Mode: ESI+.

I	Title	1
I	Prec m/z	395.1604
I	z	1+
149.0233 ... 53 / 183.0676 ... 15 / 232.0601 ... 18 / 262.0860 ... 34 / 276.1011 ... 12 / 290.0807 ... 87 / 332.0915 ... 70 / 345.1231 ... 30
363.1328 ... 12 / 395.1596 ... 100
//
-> Likely formula C22H22N2O5 ([M+H]+, ion C22H23N2O5+). Confidence 0.84. RT = 2.1 min.
Peak assignments: 149.0233 = C8H5O3+; 183.0676 = C12H9NO+•; 232.0601 = C12H10NO4+; 262.0860 = C17H12NO2+; 276.1011 = C18H14NO2+; 290.0807 = C18H12NO3+; 332.0915 = C20H14NO4+; 345.1231 = C21H17N2O3+; 363.1328 = C21H19N2O4+; 395.1596 = precursor

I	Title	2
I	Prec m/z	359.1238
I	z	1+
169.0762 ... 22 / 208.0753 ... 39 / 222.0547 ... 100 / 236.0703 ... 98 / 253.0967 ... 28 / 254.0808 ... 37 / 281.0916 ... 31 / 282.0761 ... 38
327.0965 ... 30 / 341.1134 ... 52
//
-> Likely formula C18H18N2O6 ([M+H]+, ion C18H19N2O6+). Confidence 0.83. RT = 2.1 min.
Peak assignments: 169.0762 = C11H9N2+; 208.0753 = C14H10NO+; 222.0547 = C14H8NO2+; 236.0703 = C15H10NO2+; 253.0967 = C15H13N2O2+; 254.0808 = C15H12NO3+; 281.0916 = C16H13N2O3+; 282.0761 = C16H12NO4+; 327.0965 = C17H15N2O5+; 341.1134 = C18H17N2O5+

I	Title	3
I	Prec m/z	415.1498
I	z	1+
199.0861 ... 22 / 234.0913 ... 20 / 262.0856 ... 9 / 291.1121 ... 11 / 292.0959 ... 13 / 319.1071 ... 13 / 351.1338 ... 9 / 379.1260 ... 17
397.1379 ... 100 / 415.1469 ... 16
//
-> Likely formula C21H22N2O7 ([M+H]+, ion C21H23N2O7+). Confidence 0.98. RT = 2.1 min.
Peak assignments: 199.0861 = C12H11N2O+; 234.0913 = C16H12NO+; 262.0856 = C17H12NO2+; 291.1121 = C18H15N2O2+; 292.0959 = C18H14NO3+; 319.1071 = C19H15N2O3+; 351.1338 = C20H19N2O4+; 397.1379 = C21H21N2O6+; 415.1469 = precursor

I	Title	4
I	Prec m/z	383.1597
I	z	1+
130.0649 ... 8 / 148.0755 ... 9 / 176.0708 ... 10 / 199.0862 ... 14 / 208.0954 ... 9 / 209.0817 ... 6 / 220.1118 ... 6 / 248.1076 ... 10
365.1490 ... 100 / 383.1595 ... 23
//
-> Likely formula C21H22N2O5 ([M+H]+, ion C21H23N2O5+). Class: Vobasan alkaloids. Confidence 0.97. RT = 2.1 min.
Peak assignments: 130.0649 = C9H8N+; 148.0755 = C9H10NO+; 176.0708 = C10H10NO2+; 199.0862 = C12H11N2O+; 209.0817 = C11H13O4+; 220.1118 = C16H14N+; 248.1076 = C17H14NO+; 365.1490 = C21H21N2O4+; 383.1595 = precursor

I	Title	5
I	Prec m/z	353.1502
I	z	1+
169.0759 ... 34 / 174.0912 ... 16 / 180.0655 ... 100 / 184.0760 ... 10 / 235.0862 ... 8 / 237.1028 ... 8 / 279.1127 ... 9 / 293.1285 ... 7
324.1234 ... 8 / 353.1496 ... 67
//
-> Likely formula C20H20N2O4 ([M+H]+, ion C20H21N2O4+). Confidence 0.93. RT = 2.2 min.
Peak assignments: 169.0759 = C11H9N2+; 174.0912 = C11H12NO+; 180.0655 = C9H10NO3+; 184.0760 = C12H10NO+; 235.0862 = C15H11N2O+; 237.1028 = C15H13N2O+; 279.1127 = C17H15N2O2+; 293.1285 = C18H17N2O2+; 324.1234 = C19H18NO4+; 353.1496 = precursor

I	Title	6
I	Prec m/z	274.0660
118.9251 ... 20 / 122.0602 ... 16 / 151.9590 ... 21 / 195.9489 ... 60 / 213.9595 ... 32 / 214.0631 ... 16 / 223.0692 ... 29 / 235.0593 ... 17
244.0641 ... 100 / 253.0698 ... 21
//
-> Not annotated. RT = 2.3 min

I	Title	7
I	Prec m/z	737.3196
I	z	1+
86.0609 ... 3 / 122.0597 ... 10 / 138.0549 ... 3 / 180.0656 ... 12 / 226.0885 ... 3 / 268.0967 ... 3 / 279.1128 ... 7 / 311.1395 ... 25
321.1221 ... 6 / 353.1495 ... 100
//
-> No annotation. RT = 2.3 min

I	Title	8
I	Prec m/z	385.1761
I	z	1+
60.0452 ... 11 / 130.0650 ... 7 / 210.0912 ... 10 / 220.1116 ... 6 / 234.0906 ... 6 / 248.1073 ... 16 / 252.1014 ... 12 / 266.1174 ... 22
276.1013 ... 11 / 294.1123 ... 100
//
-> Likely formula C21H24N2O5 ([M+H]+, ion C21H25N2O5+). Confidence 0.97. RT = 2.3 min.
Peak assignments: 60.0452 = C2H6NO+; 130.0650 = C9H8N+; 210.0912 = C14H12NO+; 220.1116 = C16H14N+; 234.0906 = C16H12NO+; 248.1073 = C17H14NO+; 252.1014 = C16H14NO2+; 266.1174 = C17H16NO2+; 276.1013 = C18H14NO2+; 294.1123 = C18H16NO3+

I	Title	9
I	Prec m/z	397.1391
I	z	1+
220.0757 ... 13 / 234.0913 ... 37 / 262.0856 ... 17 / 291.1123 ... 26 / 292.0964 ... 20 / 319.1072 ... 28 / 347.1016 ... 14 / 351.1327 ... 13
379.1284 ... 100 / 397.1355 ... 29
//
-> Likely formula C21H20N2O6 ([M+H]+, ion C21H21N2O6+). Confidence 0.99. RT = 2.3 min.
Peak assignments: 220.0757 = C15H10NO+; 234.0913 = C16H12NO+; 262.0856 = C17H12NO2+; 291.1123 = C18H15N2O2+; 292.0964 = C18H14NO3+; 319.1072 = C19H15N2O3+; 347.1016 = C20H15N2O4+; 351.1327 = C20H19N2O4+; 379.1284 = C21H19N2O5+; 397.1355 = precursor

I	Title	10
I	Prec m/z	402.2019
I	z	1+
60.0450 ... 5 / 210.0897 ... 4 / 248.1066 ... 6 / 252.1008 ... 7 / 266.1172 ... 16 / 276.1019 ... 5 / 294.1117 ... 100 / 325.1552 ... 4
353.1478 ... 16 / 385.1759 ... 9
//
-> The ion is C21H28N3O5+. This ion alone may not settle the call. Confidence 0.91. RT = 2.4 min.
Peak assignments: 60.0450 = C2H6NO+; 252.1008 = C16H14NO2+; 266.1172 = C17H16NO2+; 276.1019 = C18H14NO2+; 294.1117 = C18H16NO3+; 325.1552 = C19H21N2O3+; 353.1478 = C20H21N2O4+; 385.1759 = C21H25N2O5+

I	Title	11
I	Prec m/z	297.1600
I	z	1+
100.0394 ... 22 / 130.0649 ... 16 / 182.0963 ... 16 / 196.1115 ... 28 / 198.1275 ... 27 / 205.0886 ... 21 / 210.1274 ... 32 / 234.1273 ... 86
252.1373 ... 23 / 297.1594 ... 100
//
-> Likely formula C18H20N2O2 ([M+H]+, ion C18H21N2O2+). Confidence 0.93. RT = 2.7 min.
Candidates for C18H20N2O2 [M+H]+, with the chance of each: 12% C=C1c2[nH]c3ccccc3c2C2C(CC)C1C(O)CN2C=O (in silico); 88% none of these
Peak assignments: 100.0394 = C4H6NO2+; 130.0649 = C9H8N+; 182.0963 = C13H12N+; 196.1115 = C14H14N+; 198.1275 = C14H16N+; 205.0886 = C15H11N+•; 210.1274 = C15H16N+; 234.1273 = C17H16N+; 252.1373 = C17H18NO+; 297.1594 = precursor

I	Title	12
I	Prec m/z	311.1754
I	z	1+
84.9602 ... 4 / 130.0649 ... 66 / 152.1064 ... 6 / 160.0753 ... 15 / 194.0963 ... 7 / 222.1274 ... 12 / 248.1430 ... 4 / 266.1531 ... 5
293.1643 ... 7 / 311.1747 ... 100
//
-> The ion is C19H23N2O2+. Confidence 1.00. RT = 2.8 min.
Peak assignments: 130.0649 = C9H8N+; 152.1064 = C9H14NO+; 160.0753 = C10H10NO+; 194.0963 = C14H12N+; 222.1274 = C16H16N+; 248.1430 = C18H18N+; 266.1531 = C18H20NO+; 293.1643 = C19H21N2O+; 311.1747 = precursor

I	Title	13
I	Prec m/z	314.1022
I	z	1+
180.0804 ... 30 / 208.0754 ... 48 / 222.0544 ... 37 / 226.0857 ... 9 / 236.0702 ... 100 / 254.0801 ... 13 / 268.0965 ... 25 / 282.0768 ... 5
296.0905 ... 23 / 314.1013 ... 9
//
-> Likely formula C17H15NO5 ([M+H]+, ion C17H16NO5+). Confidence 0.94. RT = 2.9 min.
Candidates for C17H15NO5 [M+H]+, with the chance of each: 18% 2-[2-(3-formamidophenoxy)phenyl]-3-methoxyprop-2-enoic acid, COC=C(C(=O)O)c1ccccc1Oc1cccc(NC=O)c1; 4% 4b,9b-dihydroxy-7,9-dimethoxy-5H-indeno[1,2-b]indol-10-one, COc1cc2c(c(OC)c1)C1(O)C(=O)c3ccccc3C1(O)N2; 78% none of these
Peak assignments: 180.0804 = C13H10N+; 208.0754 = C14H10NO+; 222.0544 = C14H8NO2+; 226.0857 = C14H12NO2+; 236.0702 = C15H10NO2+; 254.0801 = C15H12NO3+; 268.0965 = C16H14NO3+; 282.0768 = C16H12NO4+; 296.0905 = C17H14NO4+; 314.1013 = precursor

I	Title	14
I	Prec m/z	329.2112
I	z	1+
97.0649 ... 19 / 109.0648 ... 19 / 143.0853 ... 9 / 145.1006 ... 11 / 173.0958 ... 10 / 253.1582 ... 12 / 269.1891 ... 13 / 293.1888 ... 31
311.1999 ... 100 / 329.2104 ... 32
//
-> The ion is C21H29O3+. Confidence 0.99. RT = 3.0 min.
Candidates for C21H28O3 [M+H]+, with the chance of each: 30% CC(=O)C1CC=C2C3CC=C4CC(=O)CCC4(C)C3CC(O)C21C; 20% CC(=O)C1=CCC2C3CCC4=CC(=O)CCC4(C)C3(O)CCC12C; 11% CC(=O)C1=CCC2(O)C3CCC4=CC(=O)CCC4(C)C3CCC12C; 3% Nomegestrol, CC(=O)C1(O)CCC2C3C=C(C)C4=CC(=O)CCC4C3CCC21C; 36% none of these
Peak assignments: 97.0649 = C6H9O+; 109.0648 = C7H9O+; 143.0853 = C11H11+; 145.1006 = C11H13+; 173.0958 = C12H13O+; 253.1582 = C18H21O+; 269.1891 = C19H25O+; 293.1888 = C21H25O+; 311.1999 = C21H27O2+; 329.2104 = precursor

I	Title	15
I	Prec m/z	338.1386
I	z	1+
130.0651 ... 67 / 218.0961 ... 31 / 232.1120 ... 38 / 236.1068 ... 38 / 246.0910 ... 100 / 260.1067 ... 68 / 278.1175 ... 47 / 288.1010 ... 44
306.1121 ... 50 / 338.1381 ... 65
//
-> The ion is C20H20NO4+. Confidence 1.00. RT = 3.4 min.
Peak assignments: 130.0651 = C9H8N+; 218.0961 = C16H12N+; 232.1120 = C17H14N+; 236.1068 = C16H14NO+; 246.0910 = C17H12NO+; 260.1067 = C18H14NO+; 278.1175 = C18H16NO2+; 288.1010 = C19H14NO2+; 306.1121 = C19H16NO3+; 338.1381 = precursor

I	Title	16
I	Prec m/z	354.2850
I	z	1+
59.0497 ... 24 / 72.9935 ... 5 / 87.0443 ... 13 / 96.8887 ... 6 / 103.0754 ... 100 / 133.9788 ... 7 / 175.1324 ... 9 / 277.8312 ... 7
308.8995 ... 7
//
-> Likely formula C17H36O6 ([M+NH4]+, ion C17H40NO6+). Confidence 0.92. RT = 4.0 min.
Candidates for C17H36O6 [M+NH4]+, with the chance of each: 42% CCCCOCCOCCOCOCCOCCOCCCC; 58% none of these
Peak assignments: 59.0497 = C3H7O+; 87.0443 = C4H7O2+; 103.0754 = C5H11O2+; 175.1324 = C9H19O3+

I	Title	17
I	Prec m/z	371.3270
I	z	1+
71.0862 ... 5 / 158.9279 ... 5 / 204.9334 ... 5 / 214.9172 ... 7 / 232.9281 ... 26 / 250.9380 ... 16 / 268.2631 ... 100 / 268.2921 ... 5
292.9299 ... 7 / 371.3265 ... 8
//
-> The ion is C21H43N2O3+. Confidence 0.91. RT = 4.0 min.
Peak assignments: 71.0862 = C5H11+; 268.2631 = C17H34NO+; 371.3265 = precursor

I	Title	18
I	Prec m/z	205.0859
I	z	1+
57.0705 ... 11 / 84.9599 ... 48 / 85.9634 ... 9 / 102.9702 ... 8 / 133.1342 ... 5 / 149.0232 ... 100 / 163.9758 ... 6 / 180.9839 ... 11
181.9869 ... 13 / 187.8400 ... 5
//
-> The ion is C12H13O3+. Confidence 0.93. RT = 4.8 min.
Candidates for C12H14O4 [M+H-H2O]+, with the chance of each: 13% Monobutyl phthalate, CCCCOC(=O)c1ccccc1C(=O)O; 87% none of these
Peak assignments: 57.0705 = C4H9+; 149.0232 = C8H5O3+

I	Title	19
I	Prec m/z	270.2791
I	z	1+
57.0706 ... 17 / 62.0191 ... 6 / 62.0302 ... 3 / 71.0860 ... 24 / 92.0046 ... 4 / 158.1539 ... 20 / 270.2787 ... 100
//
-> Likely formula C17H35NO ([M+H]+, ion C17H36NO+). Confidence 0.96. RT = 5.9 min.
Candidates for C17H35NO [M+H]+, with the chance of each: 28% N,N-bis(2-ethylhexyl)formamide, CCCCC(CC)CN(C=O)CC(CC)CCCC; 6% N,N-dioctylformamide, CCCCCCCCN(C=O)CCCCCCCC; 4% N-octylnonanamide, CCCCCCCCNC(=O)CCCCCCCC; 62% none of these
Peak assignments: 57.0706 = C4H9+; 71.0860 = C5H11+; 158.1539 = C9H20NO+; 270.2787 = precursor

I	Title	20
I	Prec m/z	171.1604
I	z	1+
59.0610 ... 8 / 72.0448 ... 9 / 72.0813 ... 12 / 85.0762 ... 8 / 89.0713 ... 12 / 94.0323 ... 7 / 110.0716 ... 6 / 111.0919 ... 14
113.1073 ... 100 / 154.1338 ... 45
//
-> Likely formula C8H18N4 ([M+H]+, ion C8H19N4+). Confidence 0.85. RT = 6.8 min.
Peak assignments: 59.0610 = C2H7N2+; 72.0813 = C4H10N+; 85.0762 = C4H9N2+; 111.0919 = C6H11N2+; 113.1073 = C6H13N2+; 154.1338 = C8H16N3+

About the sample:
MS platform: LTQ Orbitrap
Run type: standard
Material: pure plant-isolated natural compound
Method: positive mode, LTQ Orbitrap
Dataset: MSMS-Chooser-[PF017811-01]
MassIVE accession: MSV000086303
